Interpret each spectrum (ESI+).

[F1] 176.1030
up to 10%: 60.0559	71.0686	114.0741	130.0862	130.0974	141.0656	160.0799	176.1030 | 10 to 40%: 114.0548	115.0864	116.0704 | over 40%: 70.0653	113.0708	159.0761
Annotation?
[M+H]+, C6H13N3O3, NC(=O)NCCCC(N)C(=O)O, Citrulline [level 2] A positional isomer or stereoisomer could give the same spectrum. Belongs to Organic acids and derivatives / Carboxylic acids and derivatives. Retention 0.3 min.

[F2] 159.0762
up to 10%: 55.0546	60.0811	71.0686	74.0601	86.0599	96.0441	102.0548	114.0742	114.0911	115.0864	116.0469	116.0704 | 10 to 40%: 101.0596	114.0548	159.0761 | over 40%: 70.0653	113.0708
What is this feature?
Ion formula C6H11N2O3+; adduct and structure open. Likely class: Carboxylic acids and derivatives. (p = 1.00) Co-elutes with F1, which gives this ion as a fragment: possibly formed in the source. Retention 0.3 min.

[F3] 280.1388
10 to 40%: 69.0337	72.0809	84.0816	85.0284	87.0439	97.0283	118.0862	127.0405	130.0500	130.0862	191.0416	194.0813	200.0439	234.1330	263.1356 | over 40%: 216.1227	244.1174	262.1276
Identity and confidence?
Ion C11H22NO7+, likely [M+H]+ of C11H21NO7; structure open. Likely class: Carboxylic acids and derivatives. (p = 0.94). Retention 0.3 min.
Candidates for C11H21NO7 [M+H]+, with the chance of each: N-(1-Deoxy-1-fructosyl)valine, CC(C)C(NCC1(O)OC(CO)C(O)C1O)C(=O)O 15%; CC(C)C(NCC(=O)C(O)C(O)C(O)CO)C(=O)O 8%; N-(1-deoxy-fructopyranos-1-yl)-valine betaine, CC(C)C(NCC1(O)OCC(O)C(O)C1O)C(=O)O 7%; other 70%

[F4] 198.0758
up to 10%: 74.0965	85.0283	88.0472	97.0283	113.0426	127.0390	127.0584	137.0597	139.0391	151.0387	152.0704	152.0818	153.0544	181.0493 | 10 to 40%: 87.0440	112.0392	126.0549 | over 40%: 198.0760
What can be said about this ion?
Ion formula C9H12NO4+; adduct and structure open. (p = 1.00). Retention 0.4 min.

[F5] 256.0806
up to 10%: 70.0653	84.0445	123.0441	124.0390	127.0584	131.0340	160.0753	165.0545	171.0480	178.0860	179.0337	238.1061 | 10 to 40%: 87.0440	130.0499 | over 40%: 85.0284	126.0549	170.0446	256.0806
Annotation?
Ion formula C11H14NO6+; adduct and structure open. Likely class: Carboxylic acids and derivatives. (p = 0.99). Retention 0.4 min.
Candidates for C11H13NO6 [M+H]+, with the chance of each: Diroximel, COC(=O)C=CC(=O)OCCN1C(=O)CCC1=O 35%; 2-(3-hydroxy-2-methyl-4-oxo-1-pyridinyl)pentanedioic acid, Cc1c(O)c(=O)ccn1C(CCC(=O)O)C(=O)O 20%; other 45%

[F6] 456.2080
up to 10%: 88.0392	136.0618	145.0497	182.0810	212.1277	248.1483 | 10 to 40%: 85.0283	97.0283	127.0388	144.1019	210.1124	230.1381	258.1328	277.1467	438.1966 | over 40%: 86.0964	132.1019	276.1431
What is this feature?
Ion C18H34NO12+, likely [M+H]+ of C18H33NO12; structure open. (p = 0.94). Retention 0.4 min.
Candidates for C18H33NO12 [M+H]+, with the chance of each: CC(C)CC(NCC1(O)OC(CO)C(OC2OC(CO)C(O)C(O)C2O)C1O)C(=O)O 10%; CC(C)CC(NCC1(O)OCC(O)C(OC2OC(CO)C(O)C(O)C2O)C1O)C(=O)O 8%; other 82%

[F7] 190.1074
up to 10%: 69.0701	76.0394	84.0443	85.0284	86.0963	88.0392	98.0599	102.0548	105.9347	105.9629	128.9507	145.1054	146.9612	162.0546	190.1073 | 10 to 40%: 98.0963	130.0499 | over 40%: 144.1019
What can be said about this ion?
Ion formula C8H16NO4+; adduct and structure open. Likely class: Carboxylic acids and derivatives. (p = 1.00). Retention 0.4 min.

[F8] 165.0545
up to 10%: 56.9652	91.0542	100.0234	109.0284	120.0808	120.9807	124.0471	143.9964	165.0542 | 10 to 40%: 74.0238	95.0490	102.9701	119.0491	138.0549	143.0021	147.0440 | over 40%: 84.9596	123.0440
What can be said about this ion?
Ion formula C9H9O3+; adduct and structure open. (p = 1.00). Retention 0.4 min.

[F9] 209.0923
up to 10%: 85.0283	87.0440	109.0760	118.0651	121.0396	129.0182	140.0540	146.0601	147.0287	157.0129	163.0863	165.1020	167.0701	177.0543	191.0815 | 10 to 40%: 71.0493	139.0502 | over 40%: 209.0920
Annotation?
Ion C10H13N2O3+, likely [M+H]+ of C10H12N2O3; structure open. (p = 0.95). Retention 0.4 min.

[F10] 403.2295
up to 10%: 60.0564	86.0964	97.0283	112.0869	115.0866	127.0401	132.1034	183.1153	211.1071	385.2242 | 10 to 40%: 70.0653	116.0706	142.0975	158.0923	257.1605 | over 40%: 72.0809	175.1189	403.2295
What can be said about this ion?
Ion C16H31N6O6+, likely [M+H]+ of C16H30N6O6; structure open. Likely class: Polypeptides. (p = 0.97). Retention 0.4 min.

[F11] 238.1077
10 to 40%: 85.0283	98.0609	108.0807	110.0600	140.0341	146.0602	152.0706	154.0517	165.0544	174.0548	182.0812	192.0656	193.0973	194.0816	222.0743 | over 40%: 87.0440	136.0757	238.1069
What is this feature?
Ion C12H16NO4+, likely [M+H]+ of C12H15NO4; structure open. (p = 0.76). Retention 0.4 min.
Candidates for C12H15NO4 [M+H]+, with the chance of each: 3-(4-hydroxyphenyl)-2-(propanoylamino)propanoic acid, CCC(=O)NC(Cc1ccc(O)cc1)C(=O)O 11%; other 89%

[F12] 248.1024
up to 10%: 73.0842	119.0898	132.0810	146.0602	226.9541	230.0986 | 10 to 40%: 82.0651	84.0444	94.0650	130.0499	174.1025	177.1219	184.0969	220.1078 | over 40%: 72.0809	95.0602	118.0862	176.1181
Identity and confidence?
Ion formula C12H14N3O3+; adduct and structure open. Likely class: Carboxylic acids and derivatives. (p = 0.98). Retention 0.4 min.

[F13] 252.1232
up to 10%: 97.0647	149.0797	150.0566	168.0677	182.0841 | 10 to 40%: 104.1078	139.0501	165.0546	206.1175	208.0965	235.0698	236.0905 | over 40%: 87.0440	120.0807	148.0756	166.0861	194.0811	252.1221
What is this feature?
Ion C13H18NO4+, likely [M+H]+ of C13H17NO4; structure open. (p = 0.93). Retention 0.4 min.

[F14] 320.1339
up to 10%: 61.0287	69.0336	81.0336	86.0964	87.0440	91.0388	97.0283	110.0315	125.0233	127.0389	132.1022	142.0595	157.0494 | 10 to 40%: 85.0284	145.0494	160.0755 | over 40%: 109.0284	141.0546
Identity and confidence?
Ion C13H22NO8+, likely [M+NH4]+ of C13H18O8; structure open. Likely class: Organooxygen compounds. (p = 0.99). Retention 0.4 min.
Candidates for C13H18O8 [M+NH4]+, with the chance of each: Methoxybenzenediol + O-Hex, COc1cc(O)ccc1OC1OC(CO)C(O)C(O)C1O 26%; COc1cc(O)cc(OC2OC(CO)C(O)C(O)C2O)c1 13%; Tachioside, COc1cc(OC2OC(CO)C(O)C(O)C2O)ccc1O 12%; COc1ccc(O)c(OC2OC(CO)C(O)C(O)C2O)c1 7%; COc1c(O)cccc1OC1OC(CO)C(O)C(O)C1O 6%; other 36%

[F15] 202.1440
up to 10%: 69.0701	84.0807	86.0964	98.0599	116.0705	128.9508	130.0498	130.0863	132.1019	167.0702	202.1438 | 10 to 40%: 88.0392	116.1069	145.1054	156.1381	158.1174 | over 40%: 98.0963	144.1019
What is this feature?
Ion C10H20NO3+, likely [M+H]+ of C10H19NO3; structure open. Likely class: Carboxylic acids and derivatives. (p = 0.95). Retention 0.4 min.
Candidates for C10H19NO3 [M+H]+, with the chance of each: CCC(C)C(NCCC(C)=O)C(=O)O (in silico) 5%; CC(=O)CC(C)NC(C(=O)O)C(C)C 5%; CC(=O)CCNC(CC(C)C)C(=O)O (in silico) 4%; other 86%

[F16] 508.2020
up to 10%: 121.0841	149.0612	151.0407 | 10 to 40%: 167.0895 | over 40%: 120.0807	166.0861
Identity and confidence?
Unassigned. Retention 0.5 min.

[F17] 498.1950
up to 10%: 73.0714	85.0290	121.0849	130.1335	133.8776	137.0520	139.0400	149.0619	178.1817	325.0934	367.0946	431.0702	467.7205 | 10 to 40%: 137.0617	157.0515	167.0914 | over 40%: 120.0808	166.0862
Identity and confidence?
Ion formula C23H32NO11+; adduct and structure open. (p = 0.94). Retention 0.5 min.

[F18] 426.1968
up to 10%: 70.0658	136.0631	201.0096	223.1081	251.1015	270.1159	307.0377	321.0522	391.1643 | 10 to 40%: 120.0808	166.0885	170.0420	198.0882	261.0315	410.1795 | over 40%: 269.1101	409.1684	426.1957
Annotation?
Ion C16H29N5NaO7+, likely [M+Na]+ of C16H29N5O7; structure open. Another ion of the same compound would help confirm this. (p = 0.91). Retention 0.5 min.

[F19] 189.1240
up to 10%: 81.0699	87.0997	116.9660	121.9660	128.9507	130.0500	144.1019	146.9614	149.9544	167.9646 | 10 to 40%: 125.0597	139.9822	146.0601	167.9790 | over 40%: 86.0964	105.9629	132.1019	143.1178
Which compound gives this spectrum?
Ion C8H17N2O3+, likely [M+H]+ of C8H16N2O3; structure open. Likely class: Carboxylic acids and derivatives. (p = 0.96). Retention 0.5 min.
Candidates for C8H16N2O3 [M+H]+, with the chance of each: Gly-Leu, CC(C)CC(NC(=O)CN)C(=O)O 34%; Gly-Ile, CCC(C)C(NC(=O)CN)C(=O)O 8%; other 58%

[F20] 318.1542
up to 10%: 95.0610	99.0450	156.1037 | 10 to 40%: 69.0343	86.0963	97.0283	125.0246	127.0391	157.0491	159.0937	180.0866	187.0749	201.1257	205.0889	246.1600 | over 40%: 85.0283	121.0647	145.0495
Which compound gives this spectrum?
Ion formula C14H24NO7+; adduct and structure open. (p = 1.00). Retention 0.5 min.

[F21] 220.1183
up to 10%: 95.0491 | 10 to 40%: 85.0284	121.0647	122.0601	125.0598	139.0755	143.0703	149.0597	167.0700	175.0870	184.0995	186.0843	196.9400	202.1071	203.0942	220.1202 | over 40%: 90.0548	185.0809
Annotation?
Ion formula C9H18NO5+; adduct and structure open. (p = 1.00). Retention 0.5 min.

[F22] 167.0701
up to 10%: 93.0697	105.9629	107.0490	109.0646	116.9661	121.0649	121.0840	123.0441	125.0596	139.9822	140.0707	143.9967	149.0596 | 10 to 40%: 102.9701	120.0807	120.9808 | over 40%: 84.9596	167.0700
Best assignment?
Not annotated. Retention 0.6 min.

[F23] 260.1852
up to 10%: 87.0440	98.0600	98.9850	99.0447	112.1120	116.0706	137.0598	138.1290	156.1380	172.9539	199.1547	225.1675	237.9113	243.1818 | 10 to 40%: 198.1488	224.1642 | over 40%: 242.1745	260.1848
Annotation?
Ion formula C13H26NO4+; adduct and structure open. (p = 1.00). Retention 0.6 min.

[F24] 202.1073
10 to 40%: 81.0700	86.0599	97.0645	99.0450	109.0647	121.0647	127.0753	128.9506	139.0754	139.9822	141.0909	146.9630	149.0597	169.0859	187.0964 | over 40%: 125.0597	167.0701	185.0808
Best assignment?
Ion formula C9H16NO4+; adduct and structure open. (p = 0.98). Retention 0.8 min.

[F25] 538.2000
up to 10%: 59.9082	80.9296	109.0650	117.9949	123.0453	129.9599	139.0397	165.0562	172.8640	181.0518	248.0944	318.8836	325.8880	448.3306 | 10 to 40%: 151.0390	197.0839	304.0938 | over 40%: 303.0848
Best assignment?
Not annotated. Retention 0.9 min.

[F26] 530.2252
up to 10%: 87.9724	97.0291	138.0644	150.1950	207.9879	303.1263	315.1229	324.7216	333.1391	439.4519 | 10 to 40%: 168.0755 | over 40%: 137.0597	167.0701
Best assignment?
Ion C24H36NO12+, likely [M+NH4]+ of C24H32O12; structure open. (p = 0.99). Retention 0.9 min.

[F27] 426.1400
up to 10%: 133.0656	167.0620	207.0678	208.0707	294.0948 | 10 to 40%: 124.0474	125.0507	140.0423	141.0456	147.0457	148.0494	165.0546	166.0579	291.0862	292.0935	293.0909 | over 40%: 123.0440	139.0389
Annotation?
Unassigned. Retention 1.0 min.

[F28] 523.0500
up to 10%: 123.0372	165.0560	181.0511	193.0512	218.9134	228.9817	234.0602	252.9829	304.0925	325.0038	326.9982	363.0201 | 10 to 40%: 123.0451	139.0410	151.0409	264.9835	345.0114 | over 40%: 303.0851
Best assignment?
Unassigned. Retention 1.0 min.

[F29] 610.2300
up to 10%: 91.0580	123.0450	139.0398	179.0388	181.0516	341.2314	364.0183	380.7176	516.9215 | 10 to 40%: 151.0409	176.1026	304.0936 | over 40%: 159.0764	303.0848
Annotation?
Not annotated. Retention 1.0 min.

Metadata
Sample origin: Homo sapiens
Instrument: Q Exactive
Preparation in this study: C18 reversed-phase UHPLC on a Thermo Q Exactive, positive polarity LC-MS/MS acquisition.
Method: C18 RP-UHPLC, positive mode, Q Exactive
Material: feces
Data set: ONR HumanStudy
MassIVE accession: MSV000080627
